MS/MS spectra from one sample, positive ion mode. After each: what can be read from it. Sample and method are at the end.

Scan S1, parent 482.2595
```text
{79.0548, 117} (C6H7+);
{81.0341, 391} (C5H5O+);
{81.0706, 151} (C6H9+);
{83.0861, 144} (C6H11+);
{85.0290, 186} (C4H5O2+);
{91.0548, 142} (C7H7+);
{95.0497, 158} (C6H7O+);
{105.0704, 120} (C8H9+);
{107.0495, 182} (C7H7O+);
{153.1273, 268} (C10H17O+);
{193.1224, 451} (C12H17O2+);
{211.1329, 384} (C12H19O3+);
{267.1591, 173};
{285.1695, 1000} (C15H25O5+ (loss of C6H15NO6))
```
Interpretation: C21H40NO11+; most likely C21H36O11 as [M+NH4]+. No structure assigned. CE 27.5.

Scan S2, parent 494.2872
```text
{60.0816, 156};
{71.0738, 65};
{86.0971, 549} (C5H12N+);
{98.9845, 43} (H4O4P+);
{104.1074, 983} (C5H14NO+);
{125.0000, 298} (C2H6O4P+);
{184.0734, 1000} (C5H15NO4P+);
{476.2771, 77} (C23H43NO7P+ (loss of H2O));
{494.2883, 224} (C23H45NO8P+ precursor)
```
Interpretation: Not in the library, but it fragments like PC 16:0 offset by -16.0313 = -CH4. So [M+H]+ of C23H44NO8P. The scaffold is a hypothesis. CE 27.5.

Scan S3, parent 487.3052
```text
{55.0551, 241} (C4H7+);
{67.0550, 714} (C5H7+);
{79.0549, 1000} (C6H7+);
{81.0705, 565} (C6H9+);
{91.0547, 787} (C7H7+);
{93.0703, 733} (C7H9+);
{95.0496, 352} (C6H7O+);
{95.0860, 351} (C7H11+);
{105.0702, 629} (C8H9+);
{119.0857, 356} (C9H11+);
{147.1168, 454} (C11H15+);
{171.1167, 376} (C13H15+);
{207.1377, 416} (C13H19O2+);
{487.3021, 461} (C29H43O6+ precursor)
```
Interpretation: Composition C29H43O6+; not identified further. CE 27.5.

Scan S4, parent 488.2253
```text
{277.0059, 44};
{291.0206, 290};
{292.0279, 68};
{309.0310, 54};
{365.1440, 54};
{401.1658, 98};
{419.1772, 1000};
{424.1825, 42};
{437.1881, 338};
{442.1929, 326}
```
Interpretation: Unassigned. CE 27.5.

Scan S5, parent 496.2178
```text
{70.0659, 706};
{72.0815, 238};
{84.0451, 123};
{84.0815, 177};
{85.0290, 102} (C4H5O2+);
{86.0970, 458};
{105.0703, 312} (C8H9+);
{107.0496, 583} (C7H7O+);
{110.0717, 284};
{120.0810, 109};
{131.0489, 101} (C9H7O+);
{133.0649, 1000} (C9H9O+);
{145.0651, 216} (C10H9O+);
{251.1069, 119} (C17H15O2+)
```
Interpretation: Composition C24H34NO10+; not identified further. CE 27.5.

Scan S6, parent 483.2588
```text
{67.0549, 289} (C5H7+);
{81.0706, 558} (C6H9+);
{85.0290, 498} (C4H5O2+);
{93.0704, 325} (C7H9+);
{95.0860, 1000} (C7H11+);
{105.0702, 390} (C8H9+);
{107.0859, 648} (C8H11+);
{109.1015, 438} (C8H13+);
{119.0859, 442} (C9H11+);
{121.1014, 344} (C9H13+);
{127.0391, 353} (C6H7O3+);
{133.1013, 306} (C10H13+);
{177.1641, 431} (C13H21+);
{217.1951, 380} (C16H25+)
```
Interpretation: Composition C25H39O9+; not identified further. CE 27.5.

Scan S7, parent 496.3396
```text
{60.0817, 149} (C3H10N+);
{71.0737, 52};
{86.0971, 459} (C5H12N+);
{104.1075, 987} (C5H14NO+);
{125.0000, 226} (C2H6O4P+);
{184.0735, 1000} (C5H15NO4P+);
{478.3287, 95};
{496.3398, 214} (C24H51NO7P+ precursor)
```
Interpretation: lysophosphatidylcholine; LPC 16:0; C24H50NO7P; [M+H]+. CE 27.5.

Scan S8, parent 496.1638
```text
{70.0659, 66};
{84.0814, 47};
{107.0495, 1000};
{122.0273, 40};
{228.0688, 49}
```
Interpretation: No confident match or formula. CE 27.5.

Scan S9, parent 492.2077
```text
{105.0703, 232} (C8H9+);
{133.0649, 1000} (C9H9O+)
```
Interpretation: C21H34NO12+; most likely C21H30O12 as [M+NH4]+. No structure assigned. CE 27.5.

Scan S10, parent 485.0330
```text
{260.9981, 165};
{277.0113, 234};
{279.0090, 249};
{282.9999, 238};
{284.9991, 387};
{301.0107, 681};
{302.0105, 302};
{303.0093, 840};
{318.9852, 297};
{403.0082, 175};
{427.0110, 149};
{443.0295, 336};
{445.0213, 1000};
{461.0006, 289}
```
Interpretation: Unknown. CE 27.5.

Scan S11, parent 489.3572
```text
{55.0551, 569} (C4H7+);
{67.0551, 934} (C5H7+);
{69.0707, 658} (C5H9+);
{79.0548, 672} (C6H7+);
{81.0706, 1000} (C6H9+);
{91.0548, 708} (C7H7+);
{93.0705, 604} (C7H9+);
{95.0860, 637} (C7H11+);
{105.0704, 580} (C8H9+);
{107.0859, 483} (C8H11+);
{119.0858, 468} (C9H11+);
{453.3366, 472} (C30H45O3+ (loss of 2 H2O));
{471.3488, 937} (C30H47O4+ (loss of H2O));
{489.3589, 970} (C30H49O5+ precursor)
```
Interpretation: Composition C30H49O5+; not identified further. CE 27.5.

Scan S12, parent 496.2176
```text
{70.0659, 444};
{72.0816, 106};
{84.0450, 98};
{84.0815, 178};
{86.0971, 816};
{87.0560, 118};
{105.0703, 284} (C8H9+);
{107.0496, 238} (C7H7O+);
{110.0717, 628};
{115.0500, 151};
{120.0811, 113};
{129.1023, 100};
{133.0650, 1000} (C9H9O+);
{184.0733, 86}
```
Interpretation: Composition C24H34NO10+; not identified further. CE 27.5.

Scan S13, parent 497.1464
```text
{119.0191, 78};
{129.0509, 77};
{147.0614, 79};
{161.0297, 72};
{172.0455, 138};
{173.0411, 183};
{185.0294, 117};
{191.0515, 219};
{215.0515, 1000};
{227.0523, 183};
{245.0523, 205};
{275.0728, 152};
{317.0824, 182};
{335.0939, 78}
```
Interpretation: Unassigned. CE 27.5.

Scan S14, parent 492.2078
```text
{70.0659, 88};
{105.0702, 241} (C8H9+);
{107.0495, 64} (C7H7O+);
{133.0648, 1000} (C9H9O+)
```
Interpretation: C21H34NO12+; most likely C21H30O12 as [M+NH4]+. No structure assigned. CE 27.5.

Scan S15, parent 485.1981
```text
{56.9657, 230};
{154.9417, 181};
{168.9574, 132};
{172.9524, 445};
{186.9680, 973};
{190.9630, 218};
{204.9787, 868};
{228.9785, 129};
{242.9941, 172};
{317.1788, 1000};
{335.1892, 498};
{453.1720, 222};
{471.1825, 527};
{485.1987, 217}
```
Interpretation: Unassigned. CE 27.5.

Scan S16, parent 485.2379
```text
{69.0343, 261} (C4H5O+);
{69.0706, 764} (C5H9+);
{81.0705, 335} (C6H9+);
{85.0290, 218} (C4H5O2+);
{91.0547, 255} (C7H7+);
{93.0704, 889} (C7H9+);
{95.0860, 312} (C7H11+);
{107.0858, 257} (C8H11+);
{109.1015, 235} (C8H13+);
{113.0964, 353} (C7H13O+);
{121.1013, 378} (C9H13+);
{127.0391, 209} (C6H7O3+);
{139.1117, 260} (C9H15O+);
{219.1743, 1000} (C15H23O+)
```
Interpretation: Composition C24H37O10+; not identified further. CE 27.5.

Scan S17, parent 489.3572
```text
{55.0551, 180} (C4H7+);
{67.0550, 523} (C5H7+);
{79.0549, 316} (C6H7+);
{81.0705, 361} (C6H9+);
{91.0547, 259} (C7H7+);
{93.0704, 311} (C7H9+);
{95.0860, 255} (C7H11+);
{105.0702, 549} (C8H9+);
{107.0859, 201} (C8H11+);
{109.1015, 260} (C8H13+);
{119.0857, 366} (C9H11+);
{131.0855, 237} (C10H11+);
{397.3103, 192} (C27H41O2+ (loss of C3H8O3));
{489.3582, 1000} (C30H49O5+ precursor)
```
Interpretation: Composition C30H49O5+; not identified further. CE 27.5.

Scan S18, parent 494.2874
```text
{60.0816, 63};
{86.0971, 331} (C5H12N+);
{125.0000, 219} (C2H6O4P+);
{184.0734, 1000} (C5H15NO4P+)
```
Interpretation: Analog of PC 16:0; mass difference -16.0313, -CH4. Formula C23H44NO8P, [M+H]+. Treat the relationship as a lead only. CE 27.5.

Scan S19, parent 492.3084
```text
{60.0816, 165} (C3H10N+);
{71.0737, 65};
{86.0971, 507} (C5H12N+);
{98.9848, 43} (H4O4P+);
{104.1075, 1000} (C5H14NO+);
{125.0000, 259} (C2H6O4P+);
{184.0734, 981} (C5H15NO4P+);
{474.2985, 75} (C24H45NO6P+ (loss of H2O));
{492.3087, 195} (C24H47NO7P+ precursor)
```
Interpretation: Lipid: LPC 16:2 (C24H46NO7P, [M+H]+). CE 27.5.

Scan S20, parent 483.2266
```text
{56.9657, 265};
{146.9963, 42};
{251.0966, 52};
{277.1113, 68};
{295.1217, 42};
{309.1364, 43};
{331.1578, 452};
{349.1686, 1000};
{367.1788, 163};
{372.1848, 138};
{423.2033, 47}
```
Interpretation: No confident match or formula. CE 27.5.

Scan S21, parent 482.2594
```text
{69.0343, 212} (C4H5O+);
{69.0706, 571} (C5H9+);
{81.0342, 147} (C5H5O+);
{85.0290, 505} (C4H5O2+);
{87.0081, 231} (C3H3O3+);
{89.0601, 223} (C4H9O2+);
{97.0288, 272} (C5H5O2+);
{105.0186, 344} (C3H5O4+);
{109.0288, 185} (C6H5O2+);
{111.1171, 766} (C8H15+);
{127.0390, 443} (C6H7O3+);
{129.1274, 1000} (C8H17O+);
{145.0494, 187} (C6H9O4+);
{199.1694, 163} (C12H23O2+)
```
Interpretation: C21H40NO11+; most likely C21H36O11 as [M+NH4]+. No structure assigned. Class: Fatty Acyls. CE 27.5.

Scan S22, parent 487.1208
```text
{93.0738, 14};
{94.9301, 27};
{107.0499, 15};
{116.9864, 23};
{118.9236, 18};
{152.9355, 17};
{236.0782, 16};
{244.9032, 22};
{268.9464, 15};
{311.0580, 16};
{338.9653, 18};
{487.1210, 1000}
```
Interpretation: No annotation. CE 27.5.

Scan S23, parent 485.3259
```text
{81.0705, 694} (C6H9+);
{91.0547, 575} (C7H7+);
{93.0704, 635} (C7H9+);
{95.0860, 654} (C7H11+);
{105.0702, 771} (C8H9+);
{107.0858, 611} (C8H11+);
{119.0857, 778} (C9H11+);
{121.1013, 1000} (C9H13+);
{133.1012, 524} (C10H13+);
{145.1011, 596} (C11H13+);
{159.1168, 481} (C12H15+);
{449.3051, 725} (C30H41O3+ (loss of 2 H2O));
{467.3148, 532};
{485.3253, 798} (C30H45O5+ precursor)
```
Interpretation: Level 3: related to the [M+H-H2O]+ ion of Asiatic Acid, CC1CCC2(C(=O)O)CCC3(C)C(=CCC4C5(C)CC(O)C(O)C(C)(CO)C5CCC43C)C2C1C, with +O -H2 (+13.9793 Da). That gives C30H45O5+. Probably CH2 oxidized to a carbonyl; the site is not known. The formula is firmer than the structure. CE 27.5.

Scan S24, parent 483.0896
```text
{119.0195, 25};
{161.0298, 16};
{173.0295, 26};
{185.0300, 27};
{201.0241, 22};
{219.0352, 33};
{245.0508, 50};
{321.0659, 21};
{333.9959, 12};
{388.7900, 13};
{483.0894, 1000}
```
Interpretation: Unknown. CE 27.5.

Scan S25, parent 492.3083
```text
{60.0816, 69} (C3H10N+);
{86.0970, 317} (C5H12N+);
{124.9999, 219} (C2H6O4P+);
{184.0733, 1000} (C5H15NO4P+)
```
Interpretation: Lipid: LPC 16:2 (C24H46NO7P, [M+H]+). Double-bond position and branching are not determined. CE 27.5.

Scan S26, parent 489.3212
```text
{59.0500, 336} (C3H7O+);
{67.0551, 372} (C5H7+);
{79.0550, 410} (C6H7+);
{81.0706, 412} (C6H9+);
{91.0548, 532} (C7H7+);
{93.0704, 549} (C7H9+);
{95.0861, 491} (C7H11+);
{105.0703, 447} (C8H9+);
{107.0496, 382} (C7H7O+);
{107.0859, 396} (C8H11+);
{113.0962, 345} (C7H13O+);
{301.1798, 1000} (C19H25O3+ (loss of C10H20O3));
{348.2256, 428};
{453.2999, 630} (C29H41O4+ (loss of 2 H2O))
```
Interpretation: Level 4: C29H45O6+. CE 27.5.

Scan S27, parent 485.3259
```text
{81.0705, 694} (C6H9+);
{91.0547, 575} (C7H7+);
{93.0704, 635} (C7H9+);
{95.0860, 654} (C7H11+);
{105.0702, 771} (C8H9+);
{107.0858, 611} (C8H11+);
{119.0857, 778} (C9H11+);
{121.1013, 1000} (C9H13+);
{133.1012, 524} (C10H13+);
{145.1011, 596} (C11H13+);
{159.1168, 481} (C12H15+);
{449.3051, 725} (C30H41O3+ (loss of 2 H2O));
{467.3148, 532};
{485.3253, 798} (C30H45O5+ precursor)
```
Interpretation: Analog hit: Asiatic Acid | CC1CCC2(C(=O)O)CCC3(C)C(=CCC4C5(C)CC(O)C(O)C(C)(CO)C5CCC43C)C2C1C | [M+H-H2O]+ | delta +13.9793 | +O -H2. Ion formula C30H45O5+. Most simply CH2 oxidized to a carbonyl, position undetermined. The formula is firmer than the structure. CE 27.5.

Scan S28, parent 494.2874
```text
{55.0551, 125} (C4H7+);
{57.0344, 204} (C3H5O+);
{67.0551, 178} (C5H7+);
{69.0707, 175} (C5H9+);
{75.0449, 120} (C3H7O2+);
{79.0550, 89} (C6H7+);
{81.0706, 211} (C6H9+);
{83.0860, 82} (C6H11+);
{91.0548, 57} (C7H7+);
{93.0704, 128} (C7H9+);
{95.0862, 197} (C7H11+);
{107.0860, 59} (C8H11+);
{109.1015, 73} (C8H13+);
{353.2687, 1000} (C21H37O4+ (loss of C2H8NO4P))
```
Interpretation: Composition C23H45NO8P+; not identified further. Class: Glycerophospholipids. CE 27.5.

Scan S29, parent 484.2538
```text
{69.0706, 223} (C5H9+);
{85.0290, 484} (C4H5O2+);
{107.0494, 320} (C7H7O+);
{111.1171, 240} (C8H15+);
{121.0649, 189} (C8H9O+);
{135.0441, 616} (C8H7O2+);
{137.0596, 255} (C8H9O2+);
{149.0597, 291} (C9H9O2+);
{163.0389, 614} (C9H7O3+);
{175.0754, 235} (C11H11O2+);
{177.0546, 403} (C10H9O3+);
{181.0495, 318} (C9H9O4+);
{221.0807, 168} (C12H13O4+);
{259.1692, 1000} (C17H23O2+)
```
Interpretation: C24H38NO9+; most likely C24H34O9 as [M+NH4]+. No structure assigned. CE 27.5.

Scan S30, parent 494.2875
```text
{67.0551, 145} (C5H7+);
{69.0708, 63} (C5H9+);
{71.0863, 320} (C5H11+);
{79.0549, 72} (C6H7+);
{81.0706, 185} (C6H9+);
{91.0549, 95} (C7H7+);
{93.0704, 65} (C7H9+);
{95.0861, 160} (C7H11+);
{99.0809, 255} (C6H11O+);
{105.0703, 79} (C8H9+);
{147.1169, 185} (C11H15+);
{165.1273, 58} (C11H17O+);
{279.2319, 232} (C18H31O2+);
{353.2686, 1000} (C21H37O4+ (loss of C2H8NO4P))
```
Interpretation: Composition C23H45NO8P+; not identified further. Class: Glycerophospholipids. CE 27.5.

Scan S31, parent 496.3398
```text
{60.0816, 144} (C3H10N+);
{71.0737, 61};
{86.0971, 497} (C5H12N+);
{104.1074, 829} (C5H14NO+);
{125.0001, 257} (C2H6O4P+);
{184.0734, 1000} (C5H15NO4P+);
{478.3308, 68} (C24H49NO6P+ (loss of H2O));
{496.3401, 218} (C24H51NO7P+ precursor)
```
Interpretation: Level 3: LPC 16:0 | C24H50NO7P | [M+H]+. The spectrum gives chain length, not branching or attachment site. CE 27.5.

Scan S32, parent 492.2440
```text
{69.0342, 150} (C4H5O+);
{79.0549, 525} (C6H7+);
{81.0341, 151} (C5H5O+);
{85.0290, 376} (C4H5O2+);
{87.0082, 141} (C3H3O3+);
{93.0704, 571} (C7H9+);
{105.0186, 179} (C3H5O4+);
{107.0495, 380} (C7H7O+);
{107.0859, 341} (C8H11+);
{127.0392, 240} (C6H7O3+);
{135.1169, 919} (C10H15+);
{149.1326, 482} (C11H17+);
{177.1274, 411} (C12H17O+);
{209.1536, 1000} (C13H21O2+)
```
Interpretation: C22H38NO11+; most likely C22H34O11 as [M+NH4]+. No structure assigned. CE 27.5.
Ranked candidates for C22H34O11 [M+NH4]+: 0.15 CCC=CCC1C(CC(=O)OC)CCC1OC1OC(COC(=O)CC(=O)O)C(O)C(O)C1O (in silico); 0.85 other

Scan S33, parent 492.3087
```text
{58.0660, 1000} (C3H8N+);
{67.0550, 83} (C5H7+);
{69.0708, 45} (C5H9+);
{76.0764, 51} (C3H10NO+);
{79.0549, 45} (C6H7+);
{81.0706, 83} (C6H9+);
{95.0861, 57} (C7H11+);
{337.2733, 198}
```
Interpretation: C24H47NO7P+; most likely C24H46NO7P as [M+H]+. No structure assigned. Class: Glycerophospholipids. CE 27.5.
Ranked candidates for C24H46NO7P [M+H]+: 0.16 CCCCCC=CCC=CCCCCCCCC(=O)OCC(O)COP(=O)(O)OCCNC (in silico); 0.06 CCCCCC=CCC=CCCCCCCCC(=O)OC(CO)COP(=O)(O)OCCNC (in silico); 0.78 other

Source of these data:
Source given for the study: Cucurbita moschata
Mass spectrometer: Q Exactive
Project: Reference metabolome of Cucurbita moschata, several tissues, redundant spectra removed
